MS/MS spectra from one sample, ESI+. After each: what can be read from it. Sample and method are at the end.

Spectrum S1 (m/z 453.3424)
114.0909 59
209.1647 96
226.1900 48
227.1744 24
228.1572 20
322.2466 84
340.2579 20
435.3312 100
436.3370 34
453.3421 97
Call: Composition C24H45N4O4+; not identified further. Eluted at 159 s.
Annotated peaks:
114.0909 C6H12NO+
209.1647 C12H21N2O+
226.1900 C12H24N3O+
227.1744 C12H23N2O2+
322.2466 C18H32N3O2+
340.2579 C18H34N3O3+
435.3312 C24H43N4O3+
453.3421 C24H45N4O4+ (precursor)

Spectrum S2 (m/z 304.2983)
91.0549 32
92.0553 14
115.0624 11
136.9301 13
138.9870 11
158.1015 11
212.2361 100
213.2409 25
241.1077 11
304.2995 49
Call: Composition C21H38N+; not identified further. Eluted at 352 s.
Annotated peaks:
91.0549 C7H7+
212.2361 C14H30N+
304.2995 C21H38N+ (precursor)

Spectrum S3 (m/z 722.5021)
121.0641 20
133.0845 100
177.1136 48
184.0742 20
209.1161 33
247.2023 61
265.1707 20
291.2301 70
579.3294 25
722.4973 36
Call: Composition C37H72NO12+; not identified further. Eluted at 400 s.
Annotated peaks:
121.0641 C8H9O+
133.0845 C6H13O3+
184.0742 C12H10NO+
209.1161 C12H17O3+
291.2301 C19H31O2+
722.4973 C37H72NO12+ (precursor)

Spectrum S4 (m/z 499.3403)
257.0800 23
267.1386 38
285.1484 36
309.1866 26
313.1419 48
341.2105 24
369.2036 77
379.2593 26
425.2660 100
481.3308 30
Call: Tentative composition C31H47O5+. Eluted at 545 s.
Annotated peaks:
257.0800 C15H13O4+
267.1386 C18H19O2+
285.1484 C18H21O3+
309.1866 C21H25O2+
313.1419 C19H21O4+
341.2105 C22H29O3+
369.2036 C23H29O4+
379.2593 C26H35O2+
425.2660 C27H37O4+
481.3308 C31H45O4+

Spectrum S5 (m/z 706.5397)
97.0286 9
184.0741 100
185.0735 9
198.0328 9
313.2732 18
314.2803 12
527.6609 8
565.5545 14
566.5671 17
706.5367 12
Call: Level 3: PC 30:0 | C38H76NO8P | [M+H]+. Eluted at 712 s.
Annotated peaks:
97.0286 C5H5O2+
313.2732 C19H37O3+
565.5545 C37H73O3+
706.5367 C38H77NO8P+ (precursor)

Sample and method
Organism or sample type: Homo sapiens
MS platform: maXis
Material: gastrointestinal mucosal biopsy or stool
Method: organic extract, maXis
Study: Human dataset
